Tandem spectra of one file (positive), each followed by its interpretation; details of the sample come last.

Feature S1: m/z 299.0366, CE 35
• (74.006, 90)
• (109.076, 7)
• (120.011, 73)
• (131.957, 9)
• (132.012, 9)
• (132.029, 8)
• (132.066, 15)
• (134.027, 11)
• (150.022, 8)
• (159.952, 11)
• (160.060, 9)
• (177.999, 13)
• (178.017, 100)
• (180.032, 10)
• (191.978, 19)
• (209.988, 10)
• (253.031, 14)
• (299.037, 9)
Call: Ion C8H15N2O6S2+, likely [M+H]+ of C8H14N2O6S2; structure open. Likely class: Carboxylic acids and derivatives. RT 144 s.
Structure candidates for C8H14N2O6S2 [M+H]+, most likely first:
  COC(=O)NC(CSSCC(N)C(=O)O)C(=O)O, p=0.49
  NC(CSSCC(N)C(=O)OCC(=O)O)C(=O)O, p=0.04
  other, p=0.47
Assigned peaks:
  74.006 = C2H4NS+
  109.076 = C6H9N2+
  120.011 = C3H6NO2S+
  131.957 = C3H2NOS2+
  132.012 = C4H6NO2S+
  132.029 = C4H6NO4+
  132.066 = C5H10NO3+
  134.027 = C4H8NO2S+
  150.022 = C4H8NO3S+
  159.952 = C4H2NO2S2+
  160.060 = C6H10NO4+
  177.999 = C5H8NO2S2+
  178.017 = C5H8NO4S+
  180.032 = C5H10NO4S+
  191.978 = C5H6NO3S2+
  209.988 = C5H8NO4S2+ (C3H7NO2 lost)
  253.031 = C7H13N2O4S2+ (CH2O2 lost)
  299.037 = C8H15N2O6S2+ precursor

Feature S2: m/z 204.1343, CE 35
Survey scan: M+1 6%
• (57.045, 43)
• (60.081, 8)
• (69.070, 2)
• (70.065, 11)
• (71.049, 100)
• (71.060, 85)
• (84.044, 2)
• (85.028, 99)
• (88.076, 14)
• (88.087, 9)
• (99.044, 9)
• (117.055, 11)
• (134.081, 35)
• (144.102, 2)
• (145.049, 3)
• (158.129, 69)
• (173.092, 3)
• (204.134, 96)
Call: Ion C8H18N3O3+, likely [M+H]+ of C8H17N3O3; structure open. RT 145 s.
Structure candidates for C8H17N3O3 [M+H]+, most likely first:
  CN=C(NC)NCCCC(O)C(=O)O (in silico), p=0.19
  other, p=0.81
Assigned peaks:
  57.045 = C2H5N2+
  60.081 = C3H10N+
  70.065 = C4H8N+
  71.049 = C4H7O+
  71.060 = C3H7N2+
  85.028 = C4H5O2+
  88.076 = C4H10NO+
  88.087 = C3H10N3+
  99.044 = C5H7O2+
  117.055 = C5H9O3+ (C3H9N3 lost)
  134.081 = C5H12NO3+ (C3H6N2 lost)
  158.129 = C7H16N3O+ (CH2O2 lost)
  204.134 = C8H18N3O3+ precursor

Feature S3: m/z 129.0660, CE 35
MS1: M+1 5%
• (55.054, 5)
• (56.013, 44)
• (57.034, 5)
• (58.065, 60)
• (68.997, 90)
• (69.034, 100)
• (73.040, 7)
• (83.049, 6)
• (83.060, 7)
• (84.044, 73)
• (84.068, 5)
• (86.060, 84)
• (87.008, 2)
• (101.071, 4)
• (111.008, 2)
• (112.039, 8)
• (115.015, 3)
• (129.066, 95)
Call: [M+H]+ of C5H8N2O2. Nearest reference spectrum 5,6-dihydro thymine, CC1CNC(=O)NC1=O; the fit is partial, so an isomer is as likely. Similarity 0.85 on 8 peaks. RT 147 s.
Assigned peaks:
  56.013 = C2H2NO+ (C3H7NO lost)
  58.065 = C3H8N+ (C2HNO2 lost)
  69.034 = C4H5O+ (CH4N2O lost)
  73.040 = C2H5N2O+ (C3H4O lost)
  84.044 = C4H6NO+ (CH3NO lost)
  86.060 = C4H8NO+ (HNCO lost)
  112.039 = C5H6NO2+ (NH3 lost)
  129.066 = C5H9N2O2+ precursor

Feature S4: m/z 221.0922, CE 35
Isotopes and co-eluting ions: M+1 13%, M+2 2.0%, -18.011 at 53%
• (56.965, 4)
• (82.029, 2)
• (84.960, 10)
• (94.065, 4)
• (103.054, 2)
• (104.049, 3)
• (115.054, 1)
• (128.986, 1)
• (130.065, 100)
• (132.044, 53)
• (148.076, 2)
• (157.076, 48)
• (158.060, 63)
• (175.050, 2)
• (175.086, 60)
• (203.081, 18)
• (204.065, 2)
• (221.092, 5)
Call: Ion C11H13N2O3+, likely [M+H]+ of C11H12N2O3; structure open. RT 148 s.
Structure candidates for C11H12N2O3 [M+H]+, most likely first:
  Oxindolylalanine, NC(CC1C(=O)Nc2ccccc21)C(=O)O, p=0.39
  2-amino-3-(3-hydroxyindol-3-yl)propanoic acid, NC(CC1(O)C=Nc2ccccc21)C(=O)O, p=0.05
  2-(3-amino-2-oxo-3,4-dihydro-1H-quinolin-4-yl)acetic acid, NC1C(=O)Nc2ccccc2C1CC(=O)O, p=0.04
  NC1CC2(O)C(O)c3ccccc3N2C1=O (in silico), p=0.03
  other, p=0.49
Assigned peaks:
  94.065 = C6H8N+
  130.065 = C9H8N+ (C2H5NO3 lost)
  132.044 = C8H6NO+ (C3H7NO2 lost)
  157.076 = C10H9N2+ (CH2O2 + H2O lost)
  158.060 = C10H8NO+ (CH5NO2 lost)
  175.086 = C10H11N2O+ (CH2O2 lost)
  203.081 = C11H11N2O2+ (H2O lost)
  221.092 = C11H13N2O3+ precursor

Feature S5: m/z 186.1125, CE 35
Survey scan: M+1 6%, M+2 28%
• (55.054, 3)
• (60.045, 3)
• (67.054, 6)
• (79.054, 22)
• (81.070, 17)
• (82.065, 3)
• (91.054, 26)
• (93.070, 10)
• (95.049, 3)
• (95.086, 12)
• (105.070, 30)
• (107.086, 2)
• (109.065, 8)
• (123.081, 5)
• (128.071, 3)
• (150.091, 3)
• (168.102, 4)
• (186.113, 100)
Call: Ion formula C9H16NO3+; adduct and structure open. RT 149 s.
Assigned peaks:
  55.054 = C4H7+
  60.045 = C2H6NO+
  67.054 = C5H7+
  79.054 = C6H7+
  81.070 = C6H9+
  82.065 = C5H8N+
  91.054 = C7H7+ (C2H9NO3 lost)
  93.070 = C7H9+ (C2H7NO3 lost)
  95.049 = C6H7O+ (C3H9NO2 lost)
  95.086 = C7H11+ (C2H5NO3 lost)
  105.070 = C8H9+ (CH7NO3 lost)
  107.086 = C8H11+ (CH5NO3 lost)
  109.065 = C7H9O+ (C2H7NO2 lost)
  123.081 = C8H11O+ (CH5NO2 lost)
  128.071 = C6H10NO2+ (C3H6O lost)
  150.091 = C9H12NO+ (2 H2O lost)
  168.102 = C9H14NO2+ (H2O lost)
  186.113 = C9H16NO3+ precursor

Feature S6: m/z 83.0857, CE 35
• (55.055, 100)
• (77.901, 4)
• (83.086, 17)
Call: Ion formula C6H11+; adduct and structure open. This ion alone may not settle the call. RT 150 s.
Assigned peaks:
  55.055 = C4H7+ (C2H4 lost)
  83.086 = C6H11+ precursor

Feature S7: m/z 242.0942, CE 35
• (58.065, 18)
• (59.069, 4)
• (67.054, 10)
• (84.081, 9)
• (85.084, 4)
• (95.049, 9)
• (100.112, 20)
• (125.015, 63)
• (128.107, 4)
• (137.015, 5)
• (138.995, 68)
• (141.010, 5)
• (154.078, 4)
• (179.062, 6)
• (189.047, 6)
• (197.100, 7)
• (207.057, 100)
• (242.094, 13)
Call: Ion C12H17ClNO2+, likely [M+NH4]+ of C12H13ClO2; structure open. RT 153 s.
Structure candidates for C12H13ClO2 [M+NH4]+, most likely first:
  2-(2-chlorophenyl)-2-hydroxycyclohexan-1-one, O=C1CCCCC1(O)c1ccccc1Cl, p=0.47
  (2-chlorophenyl)-(1-hydroxycyclopentyl)methanone, O=C(c1ccccc1Cl)C1(O)CCCC1, p=0.07
  other, p=0.46
Assigned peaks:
  67.054 = C5H7+
  95.049 = C6H7O+
  125.015 = C7H6Cl+
  137.015 = C8H6Cl+
  138.995 = C7H4ClO+
  141.010 = C7H6ClO+
  179.062 = C11H12Cl+ (CH5NO2 lost)
  189.047 = C12H10Cl+ (2 H2O + NH3 lost)
  207.057 = C12H12ClO+ (H2O + NH3 lost)
  242.094 = C12H17ClNO2+ precursor

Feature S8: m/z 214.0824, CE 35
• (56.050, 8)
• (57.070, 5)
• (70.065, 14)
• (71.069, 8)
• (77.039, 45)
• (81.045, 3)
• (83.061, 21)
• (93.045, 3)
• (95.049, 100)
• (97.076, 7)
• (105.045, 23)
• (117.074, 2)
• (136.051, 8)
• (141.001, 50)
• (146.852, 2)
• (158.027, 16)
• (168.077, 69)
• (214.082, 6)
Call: Ion C8H12N3O4+, likely [M+H]+ of C8H11N3O4; structure open. RT 154 s.
Structure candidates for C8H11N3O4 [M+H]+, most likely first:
  3-(1H-imidazol-5-yl)-2-(methoxycarbonylamino)propanoic acid, COC(=O)NC(Cc1cnc[nH]1)C(=O)O, p=0.11
  2-(methoxycarbonylamino)-3-pyrazol-1-ylpropanoic acid, COC(=O)NC(Cn1cccn1)C(=O)O, p=0.05
  other, p=0.84
Assigned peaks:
  56.050 = C3H6N+
  57.070 = C4H9+
  70.065 = C4H8N+
  77.039 = C6H5+
  83.061 = C4H7N2+
  95.049 = C6H7O+
  97.076 = C5H9N2+
  105.045 = C6H5N2+
  136.051 = C6H6N3O+ (C2H6O3 lost)
  168.077 = C7H10N3O2+ (CH2O2 lost)
  214.082 = C8H12N3O4+ precursor

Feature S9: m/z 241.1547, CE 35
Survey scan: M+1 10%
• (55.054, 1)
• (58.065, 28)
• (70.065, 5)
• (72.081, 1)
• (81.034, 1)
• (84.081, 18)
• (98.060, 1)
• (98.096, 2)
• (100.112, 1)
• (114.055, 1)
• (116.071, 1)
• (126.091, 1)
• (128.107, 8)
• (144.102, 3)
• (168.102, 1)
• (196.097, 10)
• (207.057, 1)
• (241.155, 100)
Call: Ion formula C12H21N2O3+; adduct and structure open. RT 154 s.
Structure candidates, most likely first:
  N,N-dimethyl-prolyl-proline, C[N+]1(C)CCCC1C(=O)N1CCCC1C(=O)O as [M]+, p=0.30
  CN(C)CCC=CC(=O)N1CCCC1C(=O)O as [M+H]+ (in silico), p=0.03
  other, p=0.67
Assigned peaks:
  58.065 = C3H8N+
  70.065 = C4H8N+
  84.081 = C5H10N+
  98.096 = C6H12N+
  100.112 = C6H14N+
  128.107 = C7H14NO+
  144.102 = C7H14NO2+ (C5H7NO lost)
  168.102 = C9H14NO2+ (C3H7NO lost)
  196.097 = C10H14NO3+ (C2H7N lost)
  241.155 = C12H21N2O3+ precursor

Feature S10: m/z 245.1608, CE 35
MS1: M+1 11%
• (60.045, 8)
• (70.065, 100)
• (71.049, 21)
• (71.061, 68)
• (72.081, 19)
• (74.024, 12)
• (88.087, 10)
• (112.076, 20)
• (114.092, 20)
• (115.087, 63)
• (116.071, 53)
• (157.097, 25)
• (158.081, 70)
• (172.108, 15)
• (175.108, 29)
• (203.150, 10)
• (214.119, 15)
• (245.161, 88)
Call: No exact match. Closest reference: Symmetric dimethylarginine, CN=C(NC)NCCCC(N)C(=O)O ([M+H]+ 203.1503), shifted by +42.0106 (+C2H2O). That gives C10H20N4O3 ([M+H]+). The link is tentative. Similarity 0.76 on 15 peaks. RT 154 s.
Assigned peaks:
  70.065 = C4H8N+
  71.049 = C4H7O+
  71.061 = C3H7N2+
  72.081 = C4H10N+
  88.087 = C3H10N3+
  112.076 = C6H10NO+
  114.092 = C6H12NO+
  115.087 = C5H11N2O+
  116.071 = C5H10NO2+
  157.097 = C7H13N2O2+ (C3H8N2O lost)
  158.081 = C7H12NO3+ (C3H9N3 lost)
  172.108 = C7H14N3O2+ (C3H7NO lost)
  175.108 = C7H15N2O3+ (C3H6N2 lost)
  203.150 = C8H19N4O2+ (C2H2O lost)
  214.119 = C9H16N3O3+ (CH5N lost)
  245.161 = C10H21N4O3+ precursor

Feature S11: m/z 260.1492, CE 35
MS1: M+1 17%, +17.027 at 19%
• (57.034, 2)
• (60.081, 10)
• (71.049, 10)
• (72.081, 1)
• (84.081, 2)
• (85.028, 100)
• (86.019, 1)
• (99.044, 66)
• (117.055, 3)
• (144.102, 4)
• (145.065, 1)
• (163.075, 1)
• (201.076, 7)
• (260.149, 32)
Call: Lipid: CAR 5:1;O (C12H21NO5, [M+H]+). RT 156 s.
Assigned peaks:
  60.081 = C3H10N+
  71.049 = C4H7O+
  85.028 = C4H5O2+
  99.044 = C5H7O2+
  144.102 = C7H14NO2+
  201.076 = C9H13O5+ (C3H9N lost)
  260.149 = C12H22NO5+ precursor

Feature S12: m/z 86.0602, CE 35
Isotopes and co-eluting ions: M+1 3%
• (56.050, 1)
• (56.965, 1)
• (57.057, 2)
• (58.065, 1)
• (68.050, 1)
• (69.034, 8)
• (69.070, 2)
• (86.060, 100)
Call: Ion formula C4H8NO+; adduct and structure open. RT 156 s.
Assigned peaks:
  56.050 = C3H6N+ (CH2O lost)
  58.065 = C3H8N+ (CO lost)
  68.050 = C4H6N+ (H2O lost)
  69.034 = C4H5O+ (NH3 lost)
  86.060 = C4H8NO+ precursor

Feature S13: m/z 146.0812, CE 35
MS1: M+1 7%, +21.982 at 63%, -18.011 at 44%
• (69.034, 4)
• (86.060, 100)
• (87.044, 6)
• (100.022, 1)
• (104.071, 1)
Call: Ion formula C6H12NO3+; adduct and structure open. RT 157 s.
Assigned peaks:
  86.060 = C4H8NO+ (C2H4O2 lost)
  87.044 = C4H7O2+ (C2H5NO lost)

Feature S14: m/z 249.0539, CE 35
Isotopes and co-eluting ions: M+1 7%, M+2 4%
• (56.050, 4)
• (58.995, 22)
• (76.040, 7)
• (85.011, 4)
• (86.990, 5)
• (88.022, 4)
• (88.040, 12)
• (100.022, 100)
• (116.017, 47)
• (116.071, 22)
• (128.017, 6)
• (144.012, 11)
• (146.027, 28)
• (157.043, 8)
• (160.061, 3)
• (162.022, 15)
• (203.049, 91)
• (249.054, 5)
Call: Ion C8H13N2O5S+, likely [M+H]+ of C8H12N2O5S; structure open. RT 158 s.
Structure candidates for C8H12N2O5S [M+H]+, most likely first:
  CC1(C(=O)O)NC(C(=O)NCC(=O)O)CS1 (in silico), p=0.17
  O=C(O)CNC(=O)C1CSCC(C(=O)O)N1 (in silico), p=0.03
  other, p=0.80
Assigned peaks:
  58.995 = C2H3S+
  76.040 = C2H6NO2+
  86.990 = C3H3OS+
  88.040 = C3H6NO2+
  100.022 = C4H6NS+
  116.017 = C4H6NOS+
  116.071 = C5H10NO2+
  128.017 = C5H6NOS+
  144.012 = C5H6NO2S+
  146.027 = C5H8NO2S+
  157.043 = C6H9N2OS+ (C2H4O4 lost)
  162.022 = C5H8NO3S+ (C3H5NO2 lost)
  203.049 = C7H11N2O3S+ (CH2O2 lost)
  249.054 = C8H13N2O5S+ precursor

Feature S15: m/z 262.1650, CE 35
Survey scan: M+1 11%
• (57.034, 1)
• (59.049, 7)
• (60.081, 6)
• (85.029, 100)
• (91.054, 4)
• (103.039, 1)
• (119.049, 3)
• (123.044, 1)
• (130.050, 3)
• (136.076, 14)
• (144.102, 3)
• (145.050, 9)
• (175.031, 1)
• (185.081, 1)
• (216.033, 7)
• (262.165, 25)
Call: CAR 5:0;O, C12H23NO5, [M+H]+; acylcarnitine by its class-specific fragments. RT 163 s.
Assigned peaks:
  59.049 = C3H7O+
  60.081 = C3H10N+
  85.029 = C4H5O2+
  136.076 = C8H10NO+
  145.050 = C6H9O4+
  262.165 = C12H24NO5+ precursor

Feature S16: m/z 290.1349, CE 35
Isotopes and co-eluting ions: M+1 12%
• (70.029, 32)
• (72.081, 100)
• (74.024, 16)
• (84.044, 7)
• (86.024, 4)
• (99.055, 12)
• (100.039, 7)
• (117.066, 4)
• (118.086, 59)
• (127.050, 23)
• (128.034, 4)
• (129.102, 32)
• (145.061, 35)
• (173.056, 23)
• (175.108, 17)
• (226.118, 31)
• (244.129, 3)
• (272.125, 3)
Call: Ion C11H20N3O6+, likely [M+H]+ of C11H19N3O6; structure open. RT 166 s.
Structure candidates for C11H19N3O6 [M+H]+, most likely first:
  Asp-Gly-Val, CC(C)C(NC(=O)CNC(=O)C(N)CC(=O)O)C(=O)O, p=0.14
  CC(C)C(NC(=O)CNC(=O)CC(N)C(=O)O)C(=O)O (in silico), p=0.04
  other, p=0.82
Assigned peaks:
  70.029 = C3H4NO+
  72.081 = C4H10N+
  74.024 = C2H4NO2+
  84.044 = C4H6NO+
  99.055 = C4H7N2O+
  100.039 = C4H6NO2+
  117.066 = C4H9N2O2+
  118.086 = C5H12NO2+
  127.050 = C5H7N2O2+
  128.034 = C5H6NO3+
  129.102 = C6H13N2O+
  145.061 = C5H9N2O3+
  173.056 = C6H9N2O4+
  175.108 = C7H15N2O3+
  226.118 = C10H16N3O3+ (CH2O2 + H2O lost)

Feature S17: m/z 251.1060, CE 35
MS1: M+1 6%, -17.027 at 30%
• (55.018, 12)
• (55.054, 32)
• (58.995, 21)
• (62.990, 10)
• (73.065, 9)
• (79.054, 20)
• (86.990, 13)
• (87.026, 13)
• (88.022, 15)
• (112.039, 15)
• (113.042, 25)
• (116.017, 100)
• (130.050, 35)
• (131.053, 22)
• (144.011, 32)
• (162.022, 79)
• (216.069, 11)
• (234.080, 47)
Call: Ion C9H19N2O4S+; neutral C9H18N2O4S, RDBE 2; structure open. RT 167 s.
Assigned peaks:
  55.018 = C3H3O+
  55.054 = C4H7+
  58.995 = C2H3S+
  62.990 = CH3OS+
  73.065 = C4H9O+
  79.054 = C6H7+
  86.990 = C3H3OS+
  87.026 = C4H7S+
  88.022 = C3H6NS+
  112.039 = C5H6NO2+
  113.042 = C6H9S+
  116.017 = C4H6NOS+
  130.050 = C5H8NO3+
  131.053 = C6H11OS+
  162.022 = C5H8NO3S+ (C4H11NO lost)
  216.069 = C9H14NO3S+ (H2O + NH3 lost)
  234.080 = C9H16NO4S+ (NH3 lost)

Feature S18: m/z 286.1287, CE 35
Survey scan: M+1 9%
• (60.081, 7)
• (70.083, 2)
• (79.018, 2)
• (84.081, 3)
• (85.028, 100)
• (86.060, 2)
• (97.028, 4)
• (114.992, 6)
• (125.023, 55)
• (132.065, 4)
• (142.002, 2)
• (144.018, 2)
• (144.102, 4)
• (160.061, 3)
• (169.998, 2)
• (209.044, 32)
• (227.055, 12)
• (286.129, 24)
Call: Ion formula C13H20NO6+; adduct and structure open. RT 168 s.
Assigned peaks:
  60.081 = C3H10N+
  85.028 = C4H5O2+
  97.028 = C5H5O2+
  125.023 = C6H5O3+
  132.065 = C5H10NO3+
  144.102 = C7H14NO2+
  209.044 = C10H9O5+ (C3H11NO lost)
  227.055 = C10H11O6+ (C3H9N lost)
  286.129 = C13H20NO6+ precursor

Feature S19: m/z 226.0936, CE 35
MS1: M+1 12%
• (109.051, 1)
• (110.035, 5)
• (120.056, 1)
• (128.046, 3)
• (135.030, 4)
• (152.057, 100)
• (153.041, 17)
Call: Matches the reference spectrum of Acyclovir. Formula C8H11N5O3, ion [M+H]+, structure n1c(N)[nH]c2c(ncn2COCCO)c1=O. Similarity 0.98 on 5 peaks. RT 168 s.
Assigned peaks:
  110.035 = C4H4N3O+
  128.046 = C4H6N3O2+ (C4H6N2O lost)
  135.030 = C5H3N4O+ (C3H9NO2 lost)
  152.057 = C5H6N5O+ protonated guanine
  153.041 = C5H5N4O2+ (C3H7NO lost)

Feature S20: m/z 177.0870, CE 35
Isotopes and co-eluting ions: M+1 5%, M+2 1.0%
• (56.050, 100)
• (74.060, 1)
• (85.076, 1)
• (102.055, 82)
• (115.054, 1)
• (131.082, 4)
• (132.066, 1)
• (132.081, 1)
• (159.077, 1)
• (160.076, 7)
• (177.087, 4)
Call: Ion C6H13N2O4+, likely [M+H]+ of C6H12N2O4; structure open. RT 169 s.
Structure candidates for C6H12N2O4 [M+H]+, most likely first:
  Ethylenediaminediacetic acid, O=C(O)CNCCNCC(=O)O, p=0.56
  2-[2-aminoethyl(carboxymethyl)amino]acetic acid, NCCN(CC(=O)O)CC(=O)O, p=0.11
  other, p=0.33
Assigned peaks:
  56.050 = C3H6N+
  102.055 = C4H8NO2+ (C2H5NO2 lost)
  177.087 = C6H13N2O4+ precursor

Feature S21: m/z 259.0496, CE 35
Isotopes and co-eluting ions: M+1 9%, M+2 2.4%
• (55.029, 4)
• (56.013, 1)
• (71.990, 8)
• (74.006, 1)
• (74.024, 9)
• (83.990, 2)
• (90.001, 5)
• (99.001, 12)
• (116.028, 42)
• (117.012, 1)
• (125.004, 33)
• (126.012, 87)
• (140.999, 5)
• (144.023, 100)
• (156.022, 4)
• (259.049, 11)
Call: Ion C8H11N4O4S+, likely [M+H]+ of C8H10N4O4S; structure open. RT 170 s.
Structure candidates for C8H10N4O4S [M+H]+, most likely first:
  CON=C(C(=O)NCC(=O)O)c1csc(N)n1 (in silico), p=0.20
  Nc1nc(C(C=O)=NOCC(N)C(=O)O)cs1, p=0.04
  other, p=0.76
Assigned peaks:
  71.990 = C2H2NS+
  74.024 = C2H4NO2+
  90.001 = C2H4NOS+
  99.001 = C3H3N2S+
  116.028 = C3H6N3S+
  125.004 = C4H3N3S+•
  126.012 = C4H4N3S+
  144.023 = C4H6N3OS+
  259.049 = C8H11N4O4S+ precursor

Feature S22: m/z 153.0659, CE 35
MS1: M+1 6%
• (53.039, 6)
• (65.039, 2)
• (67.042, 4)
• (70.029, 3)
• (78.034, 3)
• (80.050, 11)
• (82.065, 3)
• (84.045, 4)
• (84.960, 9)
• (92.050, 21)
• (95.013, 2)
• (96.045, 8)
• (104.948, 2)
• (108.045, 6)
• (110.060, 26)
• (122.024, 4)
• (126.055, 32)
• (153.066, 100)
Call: N1-Methyl-2-pyridone-5-carboxamide, Cn1cc(C(N)=O)ccc1=O; C7H8N2O2, [M+H]+. No standard was run. RT 174 s.
Structure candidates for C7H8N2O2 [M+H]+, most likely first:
  N1-Methyl-2-pyridone-5-carboxamide, Cn1cc(C(N)=O)ccc1=O, p=0.96
  other, p=0.04
Assigned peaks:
  53.039 = C4H5+
  65.039 = C5H5+ (C2H4N2O2 lost)
  70.029 = C3H4NO+ (C4H5NO lost)
  78.034 = C5H4N+ (C2H5NO2 lost)
  80.050 = C5H6N+ (C2H3NO2 lost)
  82.065 = C5H8N+ (C2HNO2 lost)
  84.045 = C4H6NO+ (C3H3NO lost)
  92.050 = C6H6N+ (CH3NO2 lost)
  95.013 = C5H3O2+ (C2H6N2 lost)
  96.045 = C5H6NO+ (C2H3NO lost)
  108.045 = C6H6NO+ (CH3NO lost)
  110.060 = C6H8NO+ (HNCO lost)
  122.024 = C6H4NO2+ (CH5N lost)
  126.055 = C6H8NO2+ (HCN lost)
  153.066 = C7H9N2O2+ precursor

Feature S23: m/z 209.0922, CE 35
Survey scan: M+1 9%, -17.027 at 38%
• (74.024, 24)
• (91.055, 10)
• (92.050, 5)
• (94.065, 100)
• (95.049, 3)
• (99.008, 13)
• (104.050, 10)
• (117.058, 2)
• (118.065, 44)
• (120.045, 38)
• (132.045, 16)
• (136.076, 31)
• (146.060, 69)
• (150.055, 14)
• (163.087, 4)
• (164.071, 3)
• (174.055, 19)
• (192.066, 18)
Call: C10H12N2O3, seen as [M+H]+. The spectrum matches Kynurenine, Nc1ccccc1C(=O)CC(N)C(=O)O (MSI level 2). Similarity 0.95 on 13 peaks. RT 175 s.
Assigned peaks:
  74.024 = C2H4NO2+
  94.065 = C6H8N+
  99.008 = C4H3O3+
  104.050 = C7H6N+
  118.065 = C8H8N+ (C2H5NO3 lost)
  120.045 = C7H6NO+ (C3H7NO2 lost)
  132.045 = C8H6NO+ (C2H7NO2 lost)
  136.076 = C8H10NO+ (C2H3NO2 lost)
  146.060 = C9H8NO+ (CH5NO2 lost)
  150.055 = C8H8NO2+ (C2H5NO lost)
  164.071 = C9H10NO2+ (CH3NO lost)
  174.055 = C10H8NO2+ (H2O + NH3 lost)
  192.066 = C10H10NO3+ (NH3 lost)

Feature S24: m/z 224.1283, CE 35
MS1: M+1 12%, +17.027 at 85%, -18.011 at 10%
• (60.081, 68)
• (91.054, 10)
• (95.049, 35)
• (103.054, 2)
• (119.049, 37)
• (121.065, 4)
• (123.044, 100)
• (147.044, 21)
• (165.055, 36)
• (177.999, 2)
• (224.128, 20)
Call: Ion formula C12H18NO3+; adduct and structure open. RT 176 s.
Assigned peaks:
  60.081 = C3H10N+
  91.054 = C7H7+
  95.049 = C6H7O+
  119.049 = C8H7O+
  123.044 = C7H7O2+
  147.044 = C9H7O2+ (C3H11NO lost)
  165.055 = C9H9O3+ (C3H9N lost)
  224.128 = C12H18NO3+ precursor

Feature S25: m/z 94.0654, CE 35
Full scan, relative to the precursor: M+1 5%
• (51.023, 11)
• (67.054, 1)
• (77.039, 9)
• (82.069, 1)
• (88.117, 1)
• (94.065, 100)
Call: Ion formula C6H8N+; adduct and structure open. Possibly formed in the source. RT 177 s.
Assigned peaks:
  51.023 = C4H3+ (C2H5N lost)
  67.054 = C5H7+ (HCN lost)
  77.039 = C6H5+ (NH3 lost)
  94.065 = C6H8N+ precursor

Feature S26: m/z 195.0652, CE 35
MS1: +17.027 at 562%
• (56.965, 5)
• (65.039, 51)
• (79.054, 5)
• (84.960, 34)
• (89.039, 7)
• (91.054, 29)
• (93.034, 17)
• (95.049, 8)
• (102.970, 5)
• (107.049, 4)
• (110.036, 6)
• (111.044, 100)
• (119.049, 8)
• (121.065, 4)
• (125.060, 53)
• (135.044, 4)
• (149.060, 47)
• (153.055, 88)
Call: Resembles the [M+H]+ spectrum of 2-Ethoxy-3-methoxybenzaldehyde (CCOc1c(C=O)cccc1OC, m/z 181.0859); the precursor differs by +O -H2. Ion C10H11O4+, neutral C10H10O4. The scaffold is a hypothesis. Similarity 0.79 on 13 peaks. RT 181 s.
Assigned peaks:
  65.039 = C5H5+
  79.054 = C6H7+
  91.054 = C7H7+
  93.034 = C6H5O+
  95.049 = C6H7O+
  107.049 = C7H7O+ (C3H4O3 lost)
  111.044 = C6H7O2+ (C4H4O2 lost)
  121.065 = C8H9O+ (C2H2O3 lost)
  125.060 = C7H9O2+ (C3H2O2 lost)
  135.044 = C8H7O2+ (C2H4O2 lost)
  149.060 = C9H9O2+ (CH2O2 lost)
  153.055 = C8H9O3+ (C2H2O lost)

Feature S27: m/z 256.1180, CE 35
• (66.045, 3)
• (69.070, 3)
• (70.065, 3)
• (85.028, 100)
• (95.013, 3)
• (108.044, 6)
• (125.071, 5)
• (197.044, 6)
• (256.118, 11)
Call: Ion formula C12H18NO5+; adduct and structure open. RT 182 s.
Assigned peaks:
  85.028 = C4H5O2+
  108.044 = C6H6NO+
  197.044 = C9H9O5+ (C3H9N lost)
  256.118 = C12H18NO5+ precursor

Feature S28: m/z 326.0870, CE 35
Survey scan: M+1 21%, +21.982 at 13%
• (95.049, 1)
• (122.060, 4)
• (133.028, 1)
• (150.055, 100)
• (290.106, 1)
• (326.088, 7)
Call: Ion C14H16NO8+, likely [M+H]+ of C14H15NO8; structure open. Likely class: Organooxygen compounds. RT 183 s.
Assigned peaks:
  150.055 = C8H8NO2+
  326.088 = C14H16NO8+ precursor

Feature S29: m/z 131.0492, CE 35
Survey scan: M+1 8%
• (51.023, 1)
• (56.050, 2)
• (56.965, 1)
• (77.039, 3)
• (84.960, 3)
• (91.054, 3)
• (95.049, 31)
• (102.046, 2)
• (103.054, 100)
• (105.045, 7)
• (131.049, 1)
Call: Ion formula C9H7O+; adduct and structure open. RT 187 s.
Assigned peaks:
  103.054 = C8H7+ (CO lost)
  131.049 = C9H7O+ precursor

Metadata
Acquired on: Thermo Orbitrap ID-X tribrid
This injection: run type: pooled QC; material: Blood (plasma); chromatography: Reversed phase; Thermo Accucore C18 (100 2.1mm, 2.6um)
Study: Metabolomics of COVID patients
